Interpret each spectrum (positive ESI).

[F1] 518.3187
104.1066 : 53 C5H14NO+;
146.9811 : 10 C2H5NaO4P+;
313.2722 : 7 C19H37O3+;
459.2460 : 100 C21H41NaO7P+ (loss of C3H9N);
518.3179 : 8 C24H50NNaO7P+ (precursor)
-> Lipid LPC 16:0 (C24H50NO7P, [M+Na]+); chains and positions are not fixed. Estimated probability 0.97. Retention time: 16.8 min.

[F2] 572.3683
104.1065 : 43 C5H14NO+;
184.0723 : 100 C5H15NO4P+;
554.3574 : 8 C30H53NO6P+ (loss of H2O);
572.3680 : 11 C30H55NO7P+ (precursor)
-> Fragments are those of a lysophosphatidylcholine. Mass fits LPC 22:4, C30H54NO7P, as [M+H]+. Retention time: 17.2 min.

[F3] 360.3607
119.0851 : 90 C9H11+;
240.2676 : 37 C16H34N+ (loss of C9H12);
360.3610 : 100 C25H46N+ (precursor)
-> Composition C25H46N+; not identified further. Likely class: Benzene and substituted derivatives. Estimated probability 1.00. Retention time: 18.0 min.

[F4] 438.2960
155.0097 : 4 C3H8O5P+;
266.2832 : 100 C18H36N+ (loss of C3H9O6P);
284.2937 : 38 C18H38NO+ (loss of C3H7O5P);
364.2596 : 11 C18H39NO4P+ (loss of C3H6O2);
420.2856 : 13 C21H43NO5P+ (loss of H2O);
438.2959 : 10 C21H45NO6P+ (precursor)
-> C21H44NO6P, seen as [M+H]+: LPE O-16:1. The chain is known only by its carbons and double bonds. Class: ether lysophosphatidylethanolamine. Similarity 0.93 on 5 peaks. Retention time: 18.3 min.

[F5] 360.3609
119.0244 : 67;
240.2681 : 100 C16H34N+ (loss of C9H12);
297.1535 : 4;
315.1845 : 9
-> Composition C25H46N+; not identified further. Estimated probability 0.94. Retention time: 19.2 min.

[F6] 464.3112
292.2989 : 100 C20H38N+ (loss of C3H9O6P);
310.3094 : 48 C20H40NO+ (loss of C3H7O5P);
390.2753 : 13 C20H41NO4P+ (loss of C3H6O2);
446.3014 : 21 C23H45NO5P+ (loss of H2O);
464.3112 : 20 C23H47NO6P+ (precursor)
-> Lipid LPE O-18:2 (C23H46NO6P, [M+H]+); chains and positions are not fixed. Estimated probability 0.95. Retention time: 19.3 min.

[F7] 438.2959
266.2834 : 100 C18H36N+ (loss of C3H9O6P);
284.2939 : 37 C18H38NO+ (loss of C3H7O5P);
364.2598 : 10 C18H39NO4P+ (loss of C3H6O2);
420.2858 : 12 C21H43NO5P+ (loss of H2O);
438.2960 : 9 C21H45NO6P+ (precursor)
-> [M+H]+ of LPE O-16:1, C21H44NO6P; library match, given at the level the spectrum supports. Double-bond position and branching are not determined. (ether lysophosphatidylethanolamine). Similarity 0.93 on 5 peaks. Retention time: 19.4 min.

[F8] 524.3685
104.1067 : 54 C5H14NO+;
184.0724 : 100 C5H15NO4P+;
506.3582 : 12 C26H53NO6P+ (loss of H2O);
524.3690 : 21 C26H55NO7P+ (precursor)
-> Lipid: LPC 18:0 (C26H54NO7P, [M+H]+). Branching and the place of the chain on the backbone are not determined. Retention time: 20.9 min.

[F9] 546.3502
104.1066 : 51 C5H14NO+;
146.9811 : 10 C2H5NaO4P+;
341.3034 : 6 C21H41O3+;
487.2773 : 100 C23H45NaO7P+ (loss of C3H9N);
546.3496 : 8 C26H54NNaO7P+ (precursor)
-> [M+Na]+ of LPC 18:0, C26H54NO7P; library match, given at the level the spectrum supports. The spectrum gives chain length, not branching or attachment site. Class: lysophosphatidylcholine. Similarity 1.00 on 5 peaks. Retention time: 20.9 min.

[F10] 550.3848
104.1067 : 47 C5H14NO+;
184.0724 : 100 C5H15NO4P+;
532.3736 : 9 C28H55NO6P+ (loss of H2O);
550.3841 : 17 C28H57NO7P+ (precursor)
-> Level 3: LPC 20:1 | C28H56NO7P | [M+H]+. Retention time: 21.7 min.

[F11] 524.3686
104.1066 : 57 C5H14NO+;
184.0724 : 100 C5H15NO4P+;
506.3582 : 11 C26H53NO6P+ (loss of H2O);
524.3688 : 20 C26H55NO7P+ (precursor)
-> Fragments are those of a lysophosphatidylcholine. Mass fits LPC 18:0, C26H54NO7P, as [M+H]+. The spectrum gives chain length, not branching or attachment site. Retention time: 22.1 min.

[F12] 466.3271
294.3143 : 100 C20H40N+ (loss of C3H9O6P);
312.3250 : 41 C20H42NO+ (loss of C3H7O5P);
392.2910 : 12 C20H43NO4P+ (loss of C3H6O2);
448.3170 : 19 C23H47NO5P+ (loss of H2O);
466.3272 : 15 C23H49NO6P+ (precursor)
-> Ion C23H49NO6P+, likely [M+H]+ of C23H48NO6P; structure open. Likely class: Glycerophospholipids. Estimated probability 0.98. Retention time: 23.4 min.

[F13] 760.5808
184.0312 : 100;
281.0699 : 11;
283.0868 : 7;
429.1060 : 4;
431.1070 : 8;
503.2563 : 4;
504.1818 : 4;
505.1887 : 12;
575.5345 : 26;
697.4387 : 7;
742.5702 : 11 C42H81NO7P+ (loss of H2O);
743.7573 : 4
-> Composition C42H83NO8P+; not identified further. Likely class: Glycerophospholipids. Estimated probability 0.99. Retention time: 24.6 min.

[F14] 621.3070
147.1163 : 4 C11H15+;
159.0798 : 4 C11H11O+;
193.0404 : 4;
213.1629 : 4 C16H21+;
215.1421 : 12 C15H19O+;
223.0509 : 19 C11H12O3P+;
241.0613 : 2 C11H14O4P+;
241.1940 : 2 C18H25+;
243.1734 : 4 C17H23O+;
244.9964 : 3 C5H11O7P2+;
271.2047 : 21 C19H27O+;
279.1135 : 25 C15H20O3P+;
295.1082 : 2 C15H20O4P+;
297.1241 : 2 C15H22O4P+;
321.0279 : 2 C11H15O7P2+;
335.1756 : 13 C19H28O3P+;
377.0901 : 5 C15H23O7P2+;
397.0587 : 3 C17H19O7P2+;
433.1522 : 29 C19H31O7P2+ (loss of C14H20);
453.1209 : 22 C21H27O7P2+ (loss of C12H24);
509.1830 : 42 C25H35O7P2+ (loss of C8H16);
565.2459 : 5 C29H43O7P2+ (loss of C4H8);
621.3081 : 100 C33H51O7P2+ (precursor)
-> Ion C33H51O7P2+, likely [M+H]+ of C33H50O7P2; structure open. Likely class: Benzene and substituted derivatives. Estimated probability 0.96. Retention time: 30.3 min.
Chance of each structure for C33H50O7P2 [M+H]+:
  CC(C)(C)c1ccc(OP2OCC3(CO2)COP(=O)(Oc2ccc(C(C)(C)C)cc2C(C)(C)C)OC3)c(C(C)(C)C)c1 30%
  CC(C)(C)c1ccc(OP2(=O)OCC3(CO2)COP(=O)(c2ccc(C(C)(C)C)cc2C(C)(C)C)OC3)c(C(C)(C)C)c1 (in silico) 4%
  something else 66%

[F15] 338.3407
95.0853 : 22 C7H11+;
97.0646 : 8 C6H9O+;
97.1009 : 33 C7H13+;
100.0754 : 13 C5H10NO+;
107.0852 : 8 C8H11+;
109.1009 : 20 C8H13+;
111.0801 : 10 C7H11O+;
111.1164 : 24 C8H15+;
114.0910 : 21 C6H12NO+;
121.1007 : 17 C9H13+;
123.1164 : 13 C9H15+;
125.0957 : 11 C8H13O+;
125.1321 : 8 C9H17+;
128.1065 : 19 C7H14NO+;
135.1163 : 24 C10H15+;
137.1320 : 8 C10H17+;
139.1112 : 10 C9H15O+ (loss of C13H29N);
142.1220 : 13 C8H16NO+ (loss of C14H28);
149.1318 : 20 C11H17+ (loss of C11H27NO);
153.1268 : 9 C10H17O+ (loss of C12H27N);
156.1376 : 10 C9H18NO+ (loss of C13H26);
163.1474 : 16 C12H19+ (loss of C10H25NO);
170.1532 : 8 C10H20NO+ (loss of C12H24);
177.1629 : 10 C13H21+ (loss of C9H23NO);
184.1688 : 8 C11H22NO+ (loss of C11H22);
303.3033 : 51 C22H39+ (loss of H2O + NH3);
321.3139 : 42 C22H41O+ (loss of NH3);
338.3402 : 100 C22H44NO+ (precursor)
-> Ion C22H44NO+, likely [M+H]+ of C22H43NO; structure open. Likely class: Fatty Acyls. Estimated probability 0.97. Retention time: 31.7 min.

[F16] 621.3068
117.0095 : 10;
121.1006 : 1 C9H13+;
147.1163 : 3 C11H15+;
159.0793 : 2 C11H11O+;
193.0403 : 2;
213.1633 : 2 C16H21+;
215.1420 : 5 C15H19O+;
223.0507 : 7 C11H12O3P+;
241.1939 : 1 C18H25+;
243.1732 : 2 C17H23O+;
244.9953 : 2;
271.2044 : 12 C19H27O+;
279.1133 : 11 C15H20O3P+;
295.1082 : 1 C15H20O4P+;
321.0263 : 3 C11H15O7P2+;
335.1752 : 7 C19H28O3P+;
363.1709 : 2 C20H28O4P+;
377.0894 : 9 C15H23O7P2+;
397.0583 : 2 C17H19O7P2+;
427.0608 : 2;
433.1516 : 17 C19H31O7P2+ (loss of C14H20);
453.1204 : 9 C21H27O7P2+ (loss of C12H24);
479.1749 : 1 C24H33O6P2+ (loss of C9H18O);
509.1825 : 22 C25H35O7P2+ (loss of C8H16);
535.2352 : 3 C28H41O6P2+ (loss of C5H10O);
565.2462 : 7 C29H43O7P2+ (loss of C4H8);
591.2939 : 2;
621.3074 : 100 C33H51O7P2+ (precursor)
-> Ion C33H51O7P2+, likely [M+H]+ of C33H50O7P2; structure open. Likely class: Benzene and substituted derivatives. Estimated probability 0.94. Retention time: 32.8 min.
Chance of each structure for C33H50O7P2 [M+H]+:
  CC(C)(C)c1ccc(OP2OCC3(CO2)COP(=O)(Oc2ccc(C(C)(C)C)cc2C(C)(C)C)OC3)c(C(C)(C)C)c1 30%
  CC(C)(C)c1ccc(OP2(=O)OCC3(CO2)COP(=O)(c2ccc(C(C)(C)C)cc2C(C)(C)C)OC3)c(C(C)(C)C)c1 (in silico) 4%
  something else 66%

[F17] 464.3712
95.9855 : 14;
100.1120 : 21;
146.8604 : 12;
149.0220 : 100 C8H5O3+;
217.8918 : 16;
264.2668 : 22 C18H34N+;
265.7257 : 16;
280.0165 : 15;
314.0959 : 13
-> Composition C28H50NO4+; not identified further. Likely class: Benzene and substituted derivatives. Estimated probability 0.96. Retention time: 33.3 min.

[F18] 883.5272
142.1507 : 6;
197.1312 : 7 C15H17+;
213.1619 : 8;
227.1786 : 9 C17H23+;
232.8100 : 6;
269.2259 : 14 C20H29+;
283.2425 : 9;
293.2248 : 36 C22H29+;
294.0189 : 6;
311.2349 : 73 C22H31O+;
313.2723 : 100 C19H37O3+;
327.2305 : 7 C22H31O2+;
358.9351 : 6;
367.2602 : 93;
385.2713 : 11;
445.5030 : 7;
623.5000 : 57;
641.5104 : 13;
723.1923 : 6;
795.4518 : 7;
796.4868 : 49 C43H73O11P+•;
823.5084 : 14 C45H76O11P+ (loss of C2H4O2);
857.5298 : 5;
883.5153 : 9
-> Lipid PI 38:6 (C47H79O13P, [M+H]+); chains and positions are not fixed. Estimated probability 0.93. Retention time: 35.0 min.

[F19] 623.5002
91.0540 : 69 C7H7+;
93.0697 : 44 C7H9+;
95.0853 : 89 C7H11+;
97.1010 : 21 C7H13+;
105.0696 : 47 C8H9+;
107.0853 : 29 C8H11+;
109.1009 : 57 C8H13+;
117.0695 : 44 C9H9+;
119.0851 : 51 C9H11+;
121.1008 : 20 C9H13+;
123.1164 : 24 C9H15+;
129.0695 : 21 C10H9+;
131.0851 : 53 C10H11+;
133.1006 : 28 C10H13+;
135.1166 : 11 C10H15+;
137.1317 : 12 C10H17+;
143.0852 : 16 C11H11+;
145.1007 : 39 C11H13+;
147.1160 : 16 C11H15+;
157.1004 : 15 C12H13+;
159.1162 : 24 C12H15+;
171.1160 : 12 C13H15+;
173.1317 : 14 C13H17+;
185.1320 : 11 C14H17+;
201.1633 : 11 C15H21+;
239.2360 : 18 C16H31O+;
313.2726 : 24 C19H37O3+;
623.5007 : 100 C41H67O4+ (precursor)
-> Ion C41H67O4+, likely [M+H-H2O]+ of C41H68O5; structure open. Likely class: Glycerolipids. Estimated probability 0.96. Retention time: 35.8 min.

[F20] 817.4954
176.9914 : 4 C3H7NaO5P+;
184.0724 : 7;
195.0018 : 100 C3H9NaO6P+;
623.5003 : 15;
645.4816 : 34
-> Ion formula probably C44H75NaO10P+. Retention time: 36.3 min.

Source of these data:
Source: Mus musculus
Acquired on: LTQ Orbitrap Velos
Run details: time: 7 days; method: lipidomics LC-MS/MS positive mode, LTQ Orbitrap Velos; material: lung
Data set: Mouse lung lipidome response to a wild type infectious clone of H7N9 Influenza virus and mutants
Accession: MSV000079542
